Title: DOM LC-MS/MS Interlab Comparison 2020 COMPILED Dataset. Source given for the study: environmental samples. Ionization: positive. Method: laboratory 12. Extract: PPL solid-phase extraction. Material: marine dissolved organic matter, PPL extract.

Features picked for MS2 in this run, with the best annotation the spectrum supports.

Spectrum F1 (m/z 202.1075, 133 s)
Dominant [50-100%]: 75.045 [C3H7O2+ (loss of C6H9NO2)], 84.045 [C4H6NO+ (loss of C5H10O3)]. Intermediate [10-50%]: 72.082 [C4H10N+ (loss of C5H6O4)], 83.050 [C5H7O+ (loss of C4H9NO3)], 85.029 [C4H5O2+ (loss of C5H11NO2)], 86.097 [C5H12N+ (loss of C4H4O4)], 96.045 [C5H6NO+ (loss of C4H10O3)], 97.065 [C6H9O+ (loss of C3H7NO3)], 98.061 [C5H8NO+ (loss of C4H8O3)], 99.045 [C5H7O2+ (loss of C4H9NO2)], 110.060 [C6H8NO+ (loss of C3H8O3)], 111.044 [C6H7O2+ (loss of C3H9NO2)], 115.039 [C5H7O3+ (loss of C4H9NO)], 125.060 [C7H9O2+ (loss of C2H7NO2)], 126.055 [C6H8NO2+ (loss of C3H8O2)], 128.071 [C6H10NO2+ (loss of C3H6O2)], 132.102 [C6H14NO2+ (loss of C3H2O2)], 142.086 [C7H12NO2+ (loss of C2H4O2)], 155.975, 170.082 [C8H12NO3+ (loss of CH4O)], 177.957, 202.107 [C9H16NO4+ precursor].
Annotation: Ion formula C9H16NO4+; adduct and structure open.

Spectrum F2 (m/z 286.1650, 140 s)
Dominant [50-100%]: 226.144 [C12H20NO3+ (loss of C2H4O2)], 286.167 [C14H24NO5+ precursor]. Intermediate [10-50%]: 70.066 [C4H8N+], 212.128 [C11H18NO3+ (loss of C3H6O2)]. Minor [0-10%]: 72.082 [C4H10N+], 83.050 [C5H7O+], 84.045 [C4H6NO+], 84.081 [C5H10N+], 86.097 [C5H12N+], 88.076 [C4H10NO+ (loss of C10H14O4)], 98.061 [C5H8NO+ (loss of C9H16O4)], 110.060 [C6H8NO+ (loss of C8H16O4)], 111.044 [C6H7O2+ (loss of C8H17NO3)], 116.071 [C5H10NO2+ (loss of C9H14O3)], 124.076 [C7H10NO+ (loss of C7H14O4)], 128.071 [C6H10NO2+ (loss of C8H14O3)], 152.070 [C8H10NO2+ (loss of C6H14O3)], 197.093, 227.147, 268.119, 268.156 [C14H22NO4+ (loss of H2O)], 269.118.
Annotation: Ion formula C14H24NO5+; adduct and structure open.

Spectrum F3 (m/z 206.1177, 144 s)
Dominant [50-100%]: 206.117 [C12H16NO2+ precursor]. Minor [0-10%]: 71.050 [C4H7O+ (loss of C8H9NO)], 74.061 [C3H8NO+ (loss of C9H8O)], 84.045 [C4H6NO+ (loss of C8H10O)], 85.029 [C4H5O2+ (loss of C8H11N)], 85.066 [C5H9O+ (loss of C7H7NO)], 87.045 [C4H7O2+ (loss of C8H9N)], 88.076 [C4H10NO+ (loss of C8H6O)], 97.029 [C5H5O2+ (loss of C7H11N)], 99.045 [C5H7O2+ (loss of C7H9N)], 111.044 [C6H7O2+ (loss of C6H9N)], 113.060 [C6H9O2+ (loss of C6H7N)], 114.055 [C5H8NO2+ (loss of C7H8)], 118.087 [C5H12NO2+ (loss of C7H4)], 120.081 [C8H10N+ (loss of C4H6O2)], 132.102, 149.023, 160.111, 179.118, 188.106, 189.067, 189.103.
Annotation: Ion formula C12H16NO2+; adduct and structure open.

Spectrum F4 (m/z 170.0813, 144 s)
Dominant [50-100%]: 111.044 [C6H7O2+ (loss of C2H5NO)], 128.071 [C6H10NO2+ (loss of C2H2O)]. Intermediate [10-50%]: 82.066 [C5H8N+ (loss of C3H4O3)], 83.050 [C5H7O+ (loss of C3H5NO2)], 84.045 [C4H6NO+ (loss of C4H6O2)], 110.061 [C6H8NO+ (loss of C2H4O2)], 128.951, 146.962, 170.081 [C8H12NO3+ precursor]. Minor [0-10%]: 55.055, 60.045 [C2H6NO+ (loss of C6H6O2)], 86.061 [C4H8NO+ (loss of C4H4O2)], 97.008, 98.061 [C5H8NO+ (loss of C3H4O2)], 100.076 [C5H10NO+ (loss of C3H2O2)], 110.097, 124.076 [C7H10NO+ (loss of CH2O2)], 126.055 [C6H8NO2+ (loss of C2H4O)], 129.074, 138.091, 148.018, 152.071 [C8H10NO2+ (loss of H2O)].
Annotation: Ion formula C8H12NO3+; adduct and structure open.

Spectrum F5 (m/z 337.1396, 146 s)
Dominant [50-100%]: 337.141 [C16H21N2O6+ precursor]. Intermediate [10-50%]: 74.061 [C3H8NO+], 84.045 [C4H6NO+], 85.029 [C4H5O2+], 87.045 [C4H7O2+], 98.061 [C5H8NO+], 130.087 [C6H12NO2+], 146.081 [C6H12NO3+ (loss of C10H9NO3)], 155.034 [C7H7O4+ (loss of C9H14N2O2)], 160.097 [C7H14NO3+ (loss of C9H7NO3)], 301.119 [C16H17N2O4+ (loss of 2 H2O)], 306.155, 319.130 [C16H19N2O5+ (loss of H2O)]. Minor [0-10%]: 70.066 [C4H8N+], 83.050 [C5H7O+], 111.044 [C6H7O2+], 112.076 [C6H10NO+], 126.055 [C6H8NO2+], 128.071 [C6H10NO2+], 138.055 [C7H8NO2+ (loss of C9H13NO4)], 263.102, 275.140 [C15H19N2O3+ (loss of CH2O3)].
Annotation: Ion formula C16H21N2O6+; adduct and structure open.

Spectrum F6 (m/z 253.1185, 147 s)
Dominant [50-100%]: 253.119 [C12H17N2O4+ precursor]. Intermediate [10-50%]: 124.076 [C7H10NO+ (loss of C5H7NO3)], 136.076 [C8H10NO+ (loss of C4H7NO3)], 217.098 [C12H13N2O2+ (loss of 2 H2O)], 234.112, 235.108 [C12H15N2O3+ (loss of H2O)], 235.144, 236.090. Minor [0-10%]: 70.066 [C4H8N+ (loss of C8H9NO4)], 83.050 [C5H7O+ (loss of C7H10N2O3)], 119.050 [C8H7O+ (loss of C4H10N2O3)], 162.091 [C10H12NO+ (loss of C2H5NO3)], 162.128 [C11H16N+ (loss of CHNO4)], 190.086, 190.122, 192.102 [C11H14NO2+ (loss of CH3NO2)], 193.099, 194.080, 207.112, 208.095, 208.132, 236.128.
Annotation: Ion formula C12H17N2O4+; adduct and structure open.

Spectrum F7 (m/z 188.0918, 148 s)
Dominant [50-100%]: 84.045 [C4H6NO+ (loss of C4H8O3)], 111.044 [C6H7O2+ (loss of C2H7NO2)], 126.055 [C6H8NO2+ (loss of C2H6O2)], 128.071 [C6H10NO2+ (loss of C2H4O2)]. Intermediate [10-50%]: 60.045 [C2H6NO+ (loss of C6H8O3)], 69.034 [C4H5O+ (loss of C4H9NO3)], 82.066 [C5H8N+ (loss of C3H6O4)], 83.050 [C5H7O+ (loss of C3H7NO3)], 85.029 [C4H5O2+ (loss of C4H9NO2)], 86.061 [C4H8NO+ (loss of C4H6O3)], 97.029 [C5H5O2+ (loss of C3H9NO2)], 110.060 [C6H8NO+ (loss of C2H6O3)], 114.055 [C5H8NO2+ (loss of C3H6O2)], 129.055 [C6H9O3+ (loss of C2H5NO)], 146.081 [C6H12NO3+ (loss of C2H2O)], 170.081 [C8H12NO3+ (loss of H2O)], 188.092 [C8H14NO4+ precursor]. Minor [0-10%]: 86.097 [C5H12N+ (loss of C3H2O4)], 98.061 [C5H8NO+ (loss of C3H6O3)], 100.076 [C5H10NO+ (loss of C3H4O3)], 101.060 [C5H9O2+ (loss of C3H5NO2)], 152.070 [C8H10NO2+ (loss of 2 H2O)].
Annotation: Ion formula C8H14NO4+; adduct and structure open. Likely class: Organooxygen compounds.

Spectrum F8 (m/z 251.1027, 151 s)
Dominant [50-100%]: 251.103 [C12H15N2O4+ precursor]. Intermediate [10-50%]: 101.060 [C5H9O2+ (loss of C7H6N2O2)], 123.081, 233.092 [C12H13N2O3+ (loss of H2O)], 233.129, 234.112. Minor [0-10%]: 72.082 [C4H10N+ (loss of C8H5NO4)], 86.097, 124.076 [C7H10NO+ (loss of C5H5NO3)], 126.055 [C6H8NO2+ (loss of C6H7NO2)], 162.092 [C10H12NO+ (loss of C2H3NO3)], 188.107, 189.103 [C11H13N2O+ (loss of CH2O3)], 190.086 [C11H12NO2+ (loss of CH3NO2)], 190.122, 205.098 [C11H13N2O2+ (loss of CH2O2)], 206.118, 207.112, 215.082 [C12H11N2O2+ (loss of 2 H2O)], 222.113, 232.134, 234.075.
Annotation: Ion formula C12H15N2O4+; adduct and structure open.
